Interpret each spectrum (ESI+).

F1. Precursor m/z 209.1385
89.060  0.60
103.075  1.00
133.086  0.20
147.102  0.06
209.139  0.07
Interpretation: The ion is C9H21O5+. Class: Organooxygen compounds. Confidence 1.00. Observed at 166 s.
Peak formulas, by exact mass: 89.060: C4H9O2+ | 103.075: C5H11O2+ | 133.086: C6H13O3+ (loss of C3H8O2) | 147.102: C7H15O3+ (loss of C2H6O2) | 209.139: C9H21O5+ precursor

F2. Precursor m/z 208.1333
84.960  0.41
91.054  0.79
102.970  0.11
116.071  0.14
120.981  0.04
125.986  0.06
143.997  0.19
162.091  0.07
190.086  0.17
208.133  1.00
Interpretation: The ion is C12H18NO2+. Confidence 0.99. Observed at 119 s.
Peak formulas, by exact mass: 91.054: C7H7+ | 116.071: C5H10NO2+ (loss of C7H8) | 162.091: C10H12NO+ (loss of C2H6O) | 208.133: C12H18NO2+ precursor

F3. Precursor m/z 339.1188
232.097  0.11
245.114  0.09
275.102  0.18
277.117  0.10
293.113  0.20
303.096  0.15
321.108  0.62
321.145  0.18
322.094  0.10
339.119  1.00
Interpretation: Ion C15H19N2O7+, likely [M+H]+ of C15H18N2O7; structure open. Confidence 0.87. Observed at 92 s.
Peak formulas, by exact mass: 232.097: C13H14NO3+ | 293.113: C14H17N2O5+ (loss of CH2O2) | 321.108: C15H17N2O6+ (loss of H2O) | 339.119: C15H19N2O7+ precursor

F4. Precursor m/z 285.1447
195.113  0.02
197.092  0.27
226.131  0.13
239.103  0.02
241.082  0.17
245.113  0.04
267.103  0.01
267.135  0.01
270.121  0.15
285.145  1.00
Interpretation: Neutral formula C13H20N2O5 ([M+H]+); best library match Palythene, SMILES OC(=O)CN=C1CC(O)(CO)CC(NC=CC)=C1OC. Could also be CCC=NC1=C(OC)C(=NCC(=O)O)CC(O)(CO)C1. Observed at 83 s.
Peak formulas, by exact mass: 195.113: C10H15N2O2+ (loss of C3H6O3) | 197.092: C9H13N2O3+ (loss of C4H8O2) | 226.131: C11H18N2O3+• | 239.103: C11H15N2O4+ (loss of C2H6O) | 241.082: C10H13N2O5+ (loss of C3H8) | 267.135: C13H19N2O4+ (loss of H2O) | 270.121: C12H18N2O5+• | 285.145: C13H21N2O5+ precursor

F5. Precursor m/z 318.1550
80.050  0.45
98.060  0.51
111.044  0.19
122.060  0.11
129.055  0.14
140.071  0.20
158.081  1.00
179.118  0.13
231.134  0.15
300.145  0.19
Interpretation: The ion is C14H24NO7+. Confidence 0.98. Observed at 122 s.
Peak formulas, by exact mass: 80.050: C5H6N+ | 98.060: C5H8NO+ | 111.044: C6H7O2+ | 122.060: C7H8NO+ | 129.055: C6H9O3+ | 140.071: C7H10NO2+ | 158.081: C7H12NO3+ | 300.145: C14H22NO6+ (loss of H2O)

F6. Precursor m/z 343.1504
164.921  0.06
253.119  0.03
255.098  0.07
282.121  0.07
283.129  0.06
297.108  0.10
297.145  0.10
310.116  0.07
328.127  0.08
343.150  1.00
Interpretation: Ion C15H23N2O7+, likely [M+H]+ of C15H22N2O7; structure open. Confidence 0.99. Observed at 43 s.
Peak formulas, by exact mass: 253.119: C12H17N2O4+ (loss of C3H6O3) | 255.098: C11H15N2O5+ (loss of C4H8O2) | 282.121: C13H18N2O5+• | 283.129: C13H19N2O5+ (loss of C2H4O2) | 297.108: C13H17N2O6+ (loss of C2H6O) | 297.145: C14H21N2O5+ (loss of CH2O2) | 310.116: C14H18N2O6+• | 328.127: C14H20N2O7+• | 343.150: C15H23N2O7+ precursor

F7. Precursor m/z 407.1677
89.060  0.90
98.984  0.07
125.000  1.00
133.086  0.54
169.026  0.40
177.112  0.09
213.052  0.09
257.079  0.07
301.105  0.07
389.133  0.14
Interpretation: Ion C14H32O11P+, likely [M+H]+ of C14H31O11P; structure open. Confidence 0.97. Observed at 147 s.
Possible structures for C14H31O11P [M+H]+ (probability): 0.20 O=P(O)(O)OCCOCCOCCOCCOCCOCCOCCO (in silico) | 0.80 something else
Peak formulas, by exact mass: 89.060: C4H9O2+ | 98.984: H4O4P+ | 125.000: C2H6O4P+ | 133.086: C6H13O3+ | 169.026: C4H10O5P+ | 177.112: C8H17O4+ | 213.052: C6H14O6P+ | 257.079: C8H18O7P+ | 301.105: C10H22O8P+

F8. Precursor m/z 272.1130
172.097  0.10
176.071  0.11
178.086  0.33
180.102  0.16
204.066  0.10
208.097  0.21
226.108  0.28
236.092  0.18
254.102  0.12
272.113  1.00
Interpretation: Ion C12H18NO6+, likely [M+H]+ of C12H17NO6; structure open. Confidence 0.90. Observed at 84 s.
Peak formulas, by exact mass: 172.097: C8H14NO3+ | 176.071: C10H10NO2+ (loss of C2H8O4) | 178.086: C10H12NO2+ (loss of C2H6O4) | 180.102: C10H14NO2+ (loss of C2H4O4) | 204.066: C11H10NO3+ (loss of CH8O3) | 208.097: C11H14NO3+ (loss of CH2O2 + H2O) | 226.108: C11H16NO4+ (loss of CH2O2) | 236.092: C12H14NO4+ (loss of 2 H2O) | 254.102: C12H16NO5+ (loss of H2O) | 272.113: C12H18NO6+ precursor

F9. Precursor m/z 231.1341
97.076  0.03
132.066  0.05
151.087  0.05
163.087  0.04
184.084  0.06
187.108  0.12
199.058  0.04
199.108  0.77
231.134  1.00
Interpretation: Ion C10H19N2O4+, likely [M+H]+ of C10H18N2O4; structure open. Confidence 0.94. Observed at 54 s.
Possible structures for C10H18N2O4 [M+H]+ (probability): 0.21 COC1=C(NCCO)CC(O)(CO)CC1=N (in silico) | 0.79 something else
Peak formulas, by exact mass: 97.076: C5H9N2+ | 132.066: C5H10NO3+ (loss of C5H9NO) | 151.087: C8H11N2O+ (loss of C2H8O3) | 163.087: C9H11N2O+ (loss of CH8O3) | 187.108: C8H15N2O3+ (loss of C2H4O) | 199.108: C9H15N2O3+ (loss of CH4O) | 231.134: C10H19N2O4+ precursor

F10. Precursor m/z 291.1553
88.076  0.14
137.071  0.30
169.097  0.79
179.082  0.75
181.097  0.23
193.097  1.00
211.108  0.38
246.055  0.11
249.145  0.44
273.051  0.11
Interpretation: Ion C12H23N2O6+, likely [M+H]+ of C12H22N2O6; structure open. Confidence 0.95. Observed at 70 s.
Peak formulas, by exact mass: 88.076: C4H10NO+ | 137.071: C7H9N2O+ | 169.097: C8H13N2O2+ | 179.082: C9H11N2O2+ | 181.097: C9H13N2O2+ | 193.097: C10H13N2O2+ (loss of C2H10O4) | 211.108: C10H15N2O3+ (loss of C2H8O3) | 249.145: C10H21N2O5+ (loss of C2H2O)

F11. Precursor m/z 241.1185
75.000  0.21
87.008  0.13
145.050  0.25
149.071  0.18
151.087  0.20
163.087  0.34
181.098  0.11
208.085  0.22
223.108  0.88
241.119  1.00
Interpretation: Ion C11H17N2O4+, likely [M+H]+ of C11H16N2O4; structure open. Confidence 0.95. Observed at 55 s.
Peak formulas, by exact mass: 87.008: C3H3O3+ | 145.050: C6H9O4+ (loss of C5H8N2) | 149.071: C8H9N2O+ (loss of C3H8O3) | 151.087: C8H11N2O+ (loss of C3H6O3) | 163.087: C9H11N2O+ (loss of C2H6O3) | 181.098: C9H13N2O2+ (loss of C2H4O2) | 208.085: C10H12N2O3+• | 223.108: C11H15N2O3+ (loss of H2O) | 241.119: C11H17N2O4+ precursor

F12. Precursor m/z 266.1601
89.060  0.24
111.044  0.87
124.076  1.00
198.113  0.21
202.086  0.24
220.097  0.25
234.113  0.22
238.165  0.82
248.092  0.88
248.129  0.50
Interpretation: The ion is C11H24NO6+. This ion alone may not settle the call. Confidence 0.97. Observed at 155 s.
Peak formulas, by exact mass: 89.060: C4H9O2+ | 111.044: C6H7O2+ | 124.076: C7H10NO+ | 198.113: C10H16NO3+ (loss of CH8O3) | 238.165: C10H24NO5+ (loss of CO)

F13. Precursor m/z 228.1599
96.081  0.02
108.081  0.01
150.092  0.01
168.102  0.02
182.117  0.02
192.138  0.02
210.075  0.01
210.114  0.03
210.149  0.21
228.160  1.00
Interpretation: The ion is C12H22NO3+. Confidence 0.98. Observed at 60 s.
Peak formulas, by exact mass: 96.081: C6H10N+ | 108.081: C7H10N+ | 150.092: C9H12NO+ (loss of C3H10O2) | 168.102: C9H14NO2+ (loss of C3H8O) | 182.117: C10H16NO2+ (loss of C2H6O) | 192.138: C12H18NO+ (loss of 2 H2O) | 210.149: C12H20NO2+ (loss of H2O) | 228.160: C12H22NO3+ precursor

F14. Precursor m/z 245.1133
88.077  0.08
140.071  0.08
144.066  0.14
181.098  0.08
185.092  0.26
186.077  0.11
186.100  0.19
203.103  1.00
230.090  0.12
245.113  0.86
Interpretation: The ion is C10H17N2O5+. Confidence 0.99. Observed at 76 s.
Peak formulas, by exact mass: 140.071: C7H10NO2+ | 144.066: C6H10NO3+ | 181.098: C9H13N2O2+ (loss of CH2O2 + H2O) | 185.092: C8H13N2O3+ (loss of C2H4O2) | 186.077: C8H12NO4+ (loss of C2H5NO) | 203.103: C8H15N2O4+ (loss of C2H2O) | 230.090: C9H14N2O5+• | 245.113: C10H17N2O5+ precursor

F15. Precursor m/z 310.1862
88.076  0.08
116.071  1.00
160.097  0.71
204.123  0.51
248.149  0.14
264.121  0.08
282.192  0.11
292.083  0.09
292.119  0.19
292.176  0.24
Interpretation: Ion C13H28NO7+, likely [M+H]+ of C13H27NO7; structure open. Confidence 0.95. Observed at 162 s.
Peak formulas, by exact mass: 88.076: C4H10NO+ | 116.071: C5H10NO2+ | 160.097: C7H14NO3+ | 204.123: C9H18NO4+ | 248.149: C11H22NO5+ (loss of C2H6O2) | 282.192: C12H28NO6+ (loss of CO) | 292.176: C13H26NO6+ (loss of H2O)

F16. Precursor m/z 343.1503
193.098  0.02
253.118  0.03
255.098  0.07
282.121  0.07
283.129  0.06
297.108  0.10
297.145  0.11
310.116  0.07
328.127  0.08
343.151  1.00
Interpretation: Ion C15H23N2O7+, likely [M+H]+ of C15H22N2O7; structure open. Confidence 1.00. Observed at 80 s.
Peak formulas, by exact mass: 193.098: C10H13N2O2+ | 253.118: C12H17N2O4+ (loss of C3H6O3) | 255.098: C11H15N2O5+ (loss of C4H8O2) | 282.121: C13H18N2O5+• | 283.129: C13H19N2O5+ (loss of C2H4O2) | 297.108: C13H17N2O6+ (loss of C2H6O) | 297.145: C14H21N2O5+ (loss of CH2O2) | 310.116: C14H18N2O6+• | 328.127: C14H20N2O7+• | 343.151: C15H23N2O7+ precursor

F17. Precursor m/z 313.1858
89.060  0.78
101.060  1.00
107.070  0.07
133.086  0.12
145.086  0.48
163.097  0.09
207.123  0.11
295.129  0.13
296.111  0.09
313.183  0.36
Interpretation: Ion C13H29O8+, likely [M+H]+ of C13H28O8; structure open. Confidence 0.91. Observed at 156 s.
Peak formulas, by exact mass: 89.060: C4H9O2+ | 101.060: C5H9O2+ | 107.070: C4H11O3+ | 133.086: C6H13O3+ | 145.086: C7H13O3+ | 163.097: C7H15O4+ | 207.123: C9H19O5+ | 313.183: C13H29O8+ precursor

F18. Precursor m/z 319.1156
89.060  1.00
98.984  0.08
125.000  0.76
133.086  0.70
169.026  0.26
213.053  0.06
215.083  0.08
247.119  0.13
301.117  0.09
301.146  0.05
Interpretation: Ion C10H24O9P+, likely [M+H]+ of C10H23O9P; structure open. Class: Organic phosphoric acids and derivatives. Confidence 0.95. Observed at 70 s.
Possible structures for C10H23O9P [M+H]+ (probability): 0.22 O=P(O)(O)OCCOCCOCCOCCOCCO (in silico) | 0.78 something else
Peak formulas, by exact mass: 89.060: C4H9O2+ | 98.984: H4O4P+ | 125.000: C2H6O4P+ | 133.086: C6H13O3+ | 169.026: C4H10O5P+ | 213.053: C6H14O6P+

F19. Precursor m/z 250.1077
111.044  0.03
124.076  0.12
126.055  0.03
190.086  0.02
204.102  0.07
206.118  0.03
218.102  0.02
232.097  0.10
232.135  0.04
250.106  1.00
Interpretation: The ion is C13H16NO4+. Confidence 0.99. Observed at 69 s.
Peak formulas, by exact mass: 111.044: C6H7O2+ | 124.076: C7H10NO+ | 126.055: C6H8NO2+ | 190.086: C11H12NO2+ (loss of C2H4O2) | 204.102: C12H14NO2+ (loss of CH2O2) | 206.118: C12H16NO2+ (loss of CO2) | 232.097: C13H14NO3+ (loss of H2O) | 250.106: C13H16NO4+ precursor

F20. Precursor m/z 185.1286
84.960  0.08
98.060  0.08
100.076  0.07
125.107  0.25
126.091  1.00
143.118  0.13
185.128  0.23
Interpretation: The ion is C9H17N2O2+. Confidence 1.00. Observed at 130 s.
Peak formulas, by exact mass: 98.060: C5H8NO+ (loss of C4H9NO) | 100.076: C5H10NO+ (loss of C4H7NO) | 125.107: C7H13N2+ (loss of C2H4O2) | 126.091: C7H12NO+ (loss of C2H5NO) | 143.118: C7H15N2O+ (loss of C2H2O) | 185.128: C9H17N2O2+ precursor

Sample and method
Source given for the study: environmental samples
MS platform: Q Exactive
Sample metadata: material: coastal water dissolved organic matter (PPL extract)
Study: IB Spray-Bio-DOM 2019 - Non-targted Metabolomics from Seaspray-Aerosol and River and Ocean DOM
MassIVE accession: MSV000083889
